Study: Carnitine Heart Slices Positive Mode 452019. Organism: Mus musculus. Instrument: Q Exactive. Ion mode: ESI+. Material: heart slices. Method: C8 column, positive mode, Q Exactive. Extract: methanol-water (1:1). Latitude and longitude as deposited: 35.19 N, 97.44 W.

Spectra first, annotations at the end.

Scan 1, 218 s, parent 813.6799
> 60.0815,62 [C3H10N+]
> 71.0735,32
> 86.0969,311 [C5H12N+]
> 98.9844,35
> 124.9999,221 [C2H6O4P+]
> 184.0733,1000
> 185.0768,59
Scan 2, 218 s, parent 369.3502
> 55.0550,189 [C4H7+]
> 57.0706,184 [C4H9+]
> 67.0548,357 [C5H7+]
> 69.0705,301 [C5H9+]
> 71.0861,142 [C5H11+]
> 79.0548,165 [C6H7+]
> 81.0704,693 [C6H9+]
> 83.0860,248 [C6H11+]
> 91.0545,173 [C7H7+]
> 93.0703,317 [C7H9+]
> 95.0859,643 [C7H11+]
> 97.1016,154 [C7H13+]
> 105.0702,351 [C8H9+]
> 107.0858,280 [C8H11+]
> 109.1014,497 [C8H13+]
> 111.1170,75 [C8H15+]
> 119.0857,259 [C9H11+]
> 121.1013,194 [C9H13+]
> 123.1169,155 [C9H15+]
> 133.1012,229 [C10H13+]
> 135.1168,352 [C10H15+]
> 145.1010,73 [C11H13+]
> 147.1167,604 [C11H15+]
> 148.1201,63
> 149.1323,148 [C11H17+]
> 159.1169,62 [C12H15+]
> 161.1324,457 [C12H17+]
> 163.1481,68 [C12H19+]
> 175.1481,181 [C13H19+]
> 184.0733,110
> 189.1636,80 [C14H21+]
> 203.1792,60 [C15H23+]
> 215.1794,90 [C16H23+]
> 243.2102,76 [C18H27+]
> 264.2684,59
> 369.3511,1000 [C27H45+ (precursor)]
Scan 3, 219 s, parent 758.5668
> 60.0815,64 [C3H10N+]
> 71.0735,32
> 86.0969,296 [C5H12N+]
> 98.9845,31
> 124.9999,205 [C2H6O4P+]
> 184.0733,1000
> 185.0769,43
Scan 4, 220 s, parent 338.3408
> 55.0550,355 [C4H7+]
> 57.0706,354 [C4H9+]
> 67.0548,191 [C5H7+]
> 69.0705,578 [C5H9+]
> 71.0861,203 [C5H11+]
> 79.0546,67 [C6H7+]
> 81.0704,259 [C6H9+]
> 83.0497,40
> 83.0860,433 [C6H11+]
> 85.1017,88 [C6H13+]
> 86.0606,83 [C4H8NO+]
> 93.0703,138 [C7H9+]
> 95.0859,240 [C7H11+]
> 97.0650,93 [C6H9O+]
> 97.1015,372 [C7H13+]
> 100.0761,144 [C5H10NO+]
> 107.0857,99 [C8H11+]
> 109.1014,130 [C8H13+]
> 111.0807,82 [C7H11O+]
> 111.1172,147 [C8H15+]
> 114.0914,128 [C6H12NO+]
> 121.1014,131 [C9H13+]
> 123.1167,50 [C9H15+]
> 125.0960,50 [C8H13O+]
> 125.1322,50 [C9H17+]
> 128.1069,57 [C7H14NO+]
> 135.1168,131 [C10H15+]
> 139.1118,43 [C9H15O+]
> 149.1321,78 [C11H17+]
> 156.1387,39 [C9H18NO+]
> 163.1483,64 [C12H19+]
> 303.3043,168 [C22H39+ loss of H2O + NH3]
> 304.3083,41
> 321.3148,278 [C22H41O+ loss of NH3]
> 322.3165,70
> 338.3412,1000 [C22H44NO+ (precursor)]
Scan 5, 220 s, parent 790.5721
> 60.0815,60 [C3H10N+]
> 67.0549,51 [C5H7+]
> 71.0735,34
> 79.0548,32
> 81.0704,39
> 86.0969,320 [C5H12N+]
> 91.0546,48 [C7H7+]
> 93.0703,30
> 95.0858,34
> 98.9845,42 [H4O4P+]
> 124.9999,217 [C2H6O4P+]
> 184.0733,1000
> 185.0769,49
> 649.5180,89
> 650.5215,37
Scan 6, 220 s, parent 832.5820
> 60.0814,59 [C3H10N+]
> 71.0735,34
> 86.0969,302 [C5H12N+]
> 98.9844,33
> 124.9999,213 [C2H6O4P+]
> 184.0732,1000
> 185.0768,44
Scan 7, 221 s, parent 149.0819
> 54.0345,26 [C3H4N+ loss of C4H5N3]
> 56.0502,27 [C3H6N+ loss of C4H3N3]
> 65.0391,30 [C5H5+ loss of C2H4N4]
> 66.0344,174 [C4H4N+ loss of C3H5N3]
> 67.0297,375 [C3H3N2+ loss of C4H6N2]
> 67.0548,34 [C5H7+ loss of C2H2N4]
> 68.0501,143 [C4H6N+ loss of C3H3N3]
> 79.0297,27 [C4H3N2+ loss of C3H6N2]
> 79.0548,71
> 80.0499,94 [C5H6N+ loss of C2H3N3]
> 81.0452,136 [C4H5N2+ loss of C3H4N2]
> 81.0701,72
> 83.0607,42 [C4H7N2+ loss of C3H2N2]
> 91.0546,37
> 93.0449,27 [C5H5N2+ loss of C2H4N2]
> 93.0702,142
> 94.0652,32 [C6H8N+ loss of CHN3]
> 95.0606,30 [C5H7N2+ loss of C2H2N2]
> 105.0700,102
> 106.0402,90 [C5H4N3+ loss of C2H5N]
> 107.0607,591 [C6H7N2+ loss of CH2N2]
> 107.0861,36
> 108.0556,103 [C5H6N3+ loss of C2H3N]
> 108.0688,317 [C6H8N2+•]
> 109.0765,147 [C6H9N2+ loss of CN2]
> 110.0714,125 [C5H8N3+ loss of C2HN]
> 110.0839,71
> 111.0794,258
> 119.0854,31
> 121.0284,86
> 122.0715,240 [C6H8N3+ loss of HCN]
> 122.0965,70
> 133.0509,31 [C6H5N4+ loss of CH4]
> 140.0816,30
> 147.1164,74
> 149.0819,1000 [C7H9N4+ (precursor)]
Scan 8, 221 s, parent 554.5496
> 55.0548,22 [C4H7+]
> 56.0504,15
> 57.0706,255 [C4H9+]
> 60.0451,16
> 67.0550,55 [C5H7+]
> 69.0705,62 [C5H9+]
> 70.0658,187
> 71.0862,163 [C5H11+]
> 81.0703,33 [C6H9+]
> 85.1016,58 [C6H13+]
> 86.0971,60
> 88.0762,377
> 93.0702,20 [C7H9+]
> 95.0859,62 [C7H11+]
> 97.1016,20 [C7H13+]
> 98.9839,15
> 102.0917,133
> 106.0862,21
> 184.0732,128
> 270.2785,386 [C17H36NO+]
> 271.2812,75
> 283.2626,194 [C18H35O2+]
> 284.2650,15
> 288.2887,28
> 298.3094,124
> 311.2939,476 [C20H39O2+]
> 311.3297,21
> 312.2971,107
> 413.2776,17
> 552.5359,30
> 552.6329,33
> 554.5499,1000 [C35H72NO3+ (precursor)]
Scan 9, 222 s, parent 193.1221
> 55.0549,155 [C4H7+]
> 56.0502,144
> 58.0659,436
> 67.0549,423 [C5H7+]
> 68.0503,254
> 69.0705,149 [C5H9+]
> 79.0547,402 [C6H7+]
> 81.0341,302 [C5H5O+]
> 81.0453,641
> 81.0704,967 [C6H9+]
> 91.0546,542 [C7H7+]
> 93.0701,448 [C7H9+]
> 95.0496,235 [C6H7O+ loss of C6H10O]
> 95.0858,584 [C7H11+ loss of C5H6O2]
> 105.0702,473 [C8H9+ loss of C4H8O2]
> 107.0495,382 [C7H7O+ loss of C5H10O]
> 107.0859,417 [C8H11+ loss of C4H6O2]
> 109.0652,156 [C7H9O+ loss of C5H8O]
> 109.1015,334 [C8H13+ loss of C4H4O2]
> 110.0716,509
> 112.0872,301
> 114.0665,327
> 117.0697,218 [C9H9+ loss of C3H8O2]
> 119.0858,355 [C9H11+ loss of C3H6O2]
> 123.0667,158
> 133.0649,157 [C9H9O+ loss of C3H8O]
> 133.1012,151 [C10H13+ loss of C2H4O2]
> 134.0714,148
> 135.0442,1000 [C8H7O2+ loss of C4H10]
> 135.1169,153 [C10H15+ loss of C2H2O2]
> 136.0870,394
> 146.0964,324
> 149.0822,294
> 151.0982,402
> 166.1090,279
> 193.1228,302 [C12H17O2+ (precursor)]
Scan 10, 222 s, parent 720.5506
> 60.0815,58 [C3H10N+]
> 86.0969,277 [C5H12N+]
> 124.9999,187 [C2H6O4P+]
> 184.0733,1000
> 185.0770,57
> 282.2787,92 [C18H36NO+]
Scan 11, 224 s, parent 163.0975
> 54.0346,675 [C3H4N+]
> 56.0502,52 [C3H6N+]
> 67.0548,35
> 68.0501,45 [C4H6N+ loss of C4H5N3]
> 79.0549,39
> 80.0376,58
> 81.0452,771 [C4H5N2+ loss of C4H6N2]
> 81.0703,63 [C6H9+ loss of C2H2N4]
> 82.0530,678
> 83.0245,47
> 83.0609,94 [C4H7N2+ loss of C4H4N2]
> 91.0546,92
> 93.0452,54 [C5H5N2+ loss of C3H6N2]
> 93.0703,46
> 95.0609,134 [C5H7N2+ loss of C3H4N2]
> 95.0860,40
> 97.0765,42 [C5H9N2+ loss of C3H2N2]
> 105.0701,101
> 107.0604,57 [C6H7N2+ loss of C2H4N2]
> 107.0857,61
> 119.0858,94
> 120.0558,238 [C6H6N3+ loss of C2H5N]
> 121.0639,324 [C6H7N3+•]
> 121.0763,47 [C7H9N2+ loss of CH2N2]
> 122.0715,1000 [C6H8N3+ loss of C2H3N]
> 123.0555,42
> 123.0795,454 [C6H9N3+•]
> 124.0507,39
> 124.0876,94 [C6H10N3+ loss of C2HN]
> 133.1012,42
> 134.0711,54 [C7H8N3+ loss of CH3N]
> 136.0868,241 [C7H10N3+ loss of HCN]
> 140.0819,151
> 161.0823,240
> 161.1324,102
> 163.0978,982 [C8H11N4+ (precursor)]
Scan 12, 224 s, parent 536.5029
> 55.0550,52 [C4H7+]
> 56.0501,52 [C3H6N+]
> 67.0549,75 [C5H7+]
> 69.0705,36
> 79.0548,59 [C6H7+]
> 81.0704,71 [C6H9+]
> 82.0656,176 [C5H8N+]
> 93.0702,41 [C7H9+]
> 95.0859,62 [C7H11+]
> 96.0808,32
> 184.0729,51
> 250.2525,68 [C17H32N+]
> 262.2526,1000 [C18H32N+]
> 263.2561,167
> 264.2678,93
> 280.2637,95 [C18H34NO+]
> 518.4935,106 [C34H64NO2+ loss of H2O]
> 519.4917,45
Scan 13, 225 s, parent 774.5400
> 55.0550,116 [C4H7+]
> 57.0344,58 [C3H5O+]
> 60.0814,51 [C3H10N+]
> 67.0549,408 [C5H7+]
> 69.0341,47 [C4H5O+]
> 69.0705,111 [C5H9+]
> 71.0734,41
> 79.0548,367 [C6H7+]
> 81.0340,50 [C5H5O+]
> 81.0704,284 [C6H9+]
> 83.0861,61 [C6H11+]
> 86.0969,311 [C5H12N+]
> 91.0547,429 [C7H7+]
> 93.0703,318 [C7H9+]
> 95.0494,53 [C6H7O+]
> 95.0859,203 [C7H11+]
> 98.9847,42 [H4O4P+]
> 105.0702,219 [C8H9+]
> 107.0858,107 [C8H11+]
> 109.1013,54 [C8H13+]
> 117.0700,122 [C9H9+]
> 119.0857,135 [C9H11+]
> 121.1015,64 [C9H13+]
> 125.0000,190 [C2H6O4P+]
> 129.0701,52 [C10H9+]
> 131.0855,107 [C10H11+]
> 133.1013,76 [C10H13+]
> 145.1012,58 [C11H13+]
> 184.0734,1000
> 185.0771,68
> 292.2991,68
> 385.2734,992
> 386.2770,251
> 387.2862,61
> 390.2766,304 [C20H41NO4P+]
> 391.2810,67
Scan 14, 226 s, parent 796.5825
> 57.0706,32
> 60.0815,67 [C3H10N+]
> 67.0548,32
> 71.0735,33
> 86.0969,310 [C5H12N+]
> 91.0546,33
> 98.9845,37
> 124.9999,220 [C2H6O4P+]
> 184.0733,1000
> 185.0769,108
> 186.0779,40
> 653.5418,64
> 654.5456,40
Scan 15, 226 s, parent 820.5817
> 60.0815,62 [C3H10N+]
> 71.0735,34
> 86.0969,304 [C5H12N+]
> 98.9845,31
> 124.9999,199 [C2H6O4P+]
> 184.0733,1000
> 185.0769,62
Scan 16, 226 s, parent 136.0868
> 54.0346,96 [C3H4N+ loss of C4H6N2]
> 55.0424,40
> 56.0502,277 [C3H6N+ loss of C4H4N2]
> 67.0297,65 [C3H3N2+ loss of C4H7N]
> 67.0549,52 [C5H7+ loss of C2H3N3]
> 68.0501,276 [C4H6N+ loss of C3H4N2]
> 69.0453,79 [C3H5N2+ loss of C4H5N]
> 70.0658,47 [C4H8N+ loss of C3H2N2]
> 79.0547,90 [C6H7+ loss of CH3N3]
> 80.0500,43 [C5H6N+ loss of C2H4N2]
> 81.0454,75 [C4H5N2+ loss of C3H5N]
> 81.0704,66 [C6H9+ loss of CHN3]
> 82.0657,41 [C5H8N+ loss of C2H2N2]
> 83.0608,72 [C4H7N2+ loss of C3H3N]
> 91.0546,117
> 93.0452,210 [C5H5N2+ loss of C2H5N]
> 93.0701,86
> 94.0404,87 [C4H4N3+ loss of C3H6]
> 94.0530,81 [C5H6N2+•]
> 95.0608,412 [C5H7N2+ loss of C2H3N]
> 96.0560,218 [C4H6N3+ loss of C3H4]
> 96.0687,242
> 97.0638,38
> 97.0764,41 [C5H9N2+ loss of C2HN]
> 107.0607,51 [C6H7N2+ loss of CH3N]
> 108.0561,69 [C5H6N3+ loss of C2H4]
> 108.0685,38
> 109.0762,396 [C6H9N2+ loss of HCN]
> 110.0351,91
> 110.0718,115 [C5H8N3+ loss of C2H2]
> 119.0354,99
> 119.0603,45 [C7H7N2+ loss of NH3]
> 120.0559,57 [C6H6N3+ loss of CH4]
> 121.0763,38
> 134.0713,273
> 136.0869,1000 [C7H10N3+ (precursor)]
Scan 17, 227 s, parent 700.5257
> 55.0550,191 [C4H7+]
> 57.0342,96 [C3H5O+]
> 57.0706,92 [C4H9+]
> 67.0549,361 [C5H7+]
> 69.0342,50 [C4H5O+]
> 69.0705,229 [C5H9+]
> 71.0862,52 [C5H11+]
> 79.0548,176 [C6H7+]
> 81.0704,375 [C6H9+]
> 83.0860,155 [C6H11+]
> 86.0969,197 [C5H12N+]
> 91.0547,67 [C7H7+]
> 93.0703,158 [C7H9+]
> 95.0859,327 [C7H11+]
> 97.0653,53 [C6H9O+]
> 97.1017,53 [C7H13+]
> 105.0703,60 [C8H9+]
> 107.0859,80 [C8H11+]
> 109.1015,140 [C8H13+]
> 121.1014,62 [C9H13+]
> 123.1169,55 [C9H15+]
> 125.0000,142 [C2H6O4P+]
> 133.1011,50 [C10H13+]
> 135.1172,50 [C10H15+]
> 184.0734,552
> 185.0774,41
> 266.2849,93 [C18H36N+]
> 313.2719,100
> 337.2733,1000 [C21H37O3+]
> 338.2763,180
> 364.2607,308 [C18H39NO4P+]
> 365.2644,40
Scan 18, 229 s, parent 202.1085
> 66.0346,31
> 67.0296,46 [C3H3N2+]
> 67.0549,54 [C5H7+]
> 68.0501,80 [C4H6N+]
> 79.0294,90 [C4H3N2+]
> 81.0453,54 [C4H5N2+]
> 81.0704,57 [C6H9+]
> 91.0543,48 [C7H7+]
> 93.0451,142 [C5H5N2+]
> 93.0705,31
> 95.0860,67
> 105.0700,51
> 107.0607,54 [C6H7N2+ loss of C4H5N3]
> 119.0857,31
> 120.0560,279 [C6H6N3+ loss of C4H6N2]
> 121.0637,68
> 122.0713,67 [C6H8N3+ loss of C4H4N2]
> 132.0561,32
> 133.0640,31
> 133.1012,52
> 134.0719,130 [C7H8N3+ loss of C3H4N2]
> 135.0664,53 [C6H7N4+ loss of C4H5N]
> 145.1006,30
> 160.0740,109 [C8H8N4+•]
> 161.0821,1000 [C8H9N4+ loss of C2H3N]
> 162.0876,87
> 175.0976,88 [C9H11N4+ loss of HCN]
> 179.0924,123
> 202.1086,402 [C10H12N5+ (precursor)]

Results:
1 (813.6799): [M+H]+ of SM 42:2;O2, C47H93N2O6P (rule-based lipid annotation). Sum composition; the individual chains are not resolved.
2 (369.3502): Ion formula C27H45+; adduct and structure open. Likely class: Steroids and steroid derivatives.
3 (758.5668): PC 34:2, C42H80NO8P, [M+H]+; phosphatidylcholine by its class-specific fragments.
4 (338.3408): FA 22:1 amide, C22H43NO, [M+H]+ (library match). Belongs to fatty acid amide.
5 (790.5721): ether phosphatidylcholine; PC O-38:7; C46H80NO7P; [M+H]+.
6 (832.5820): Lipid: PC 40:7 (C48H82NO8P, [M+H]+). Sum composition; the individual chains are not resolved.
7 (149.0819): Ion formula C7H9N4+; adduct and structure open.
8 (554.5496): Ion formula C35H72NO3+; adduct and structure open.
9 (193.1221): Ion formula C12H17O2+; adduct and structure open.
10 (720.5506): [M+H]+ of PC 31:0, C39H78NO8P (rule-based lipid annotation).
11 (163.0975): Ion formula C8H11N4+; adduct and structure open.
12 (536.5029): Likely formula C34H65NO3 ([M+H]+, ion C34H66NO3+). Likely class: Sphingolipids.
13 (774.5400): Ion formula C45H77NO7P+; adduct and structure open. Likely class: Glycerophospholipids.
14 (796.5825): Ion formula C45H83NO8P+; adduct and structure open. Likely class: Glycerophospholipids.
15 (820.5817): Ion formula C47H83NO8P+; adduct and structure open. Likely class: Glycerophospholipids.
16 (136.0868): Ion formula C7H10N3+; adduct and structure open.
17 (700.5257): Ion formula C39H75NO7P+; adduct and structure open. Likely class: Glycerophospholipids.
18 (202.1085): Ion formula C10H12N5+; adduct and structure open.
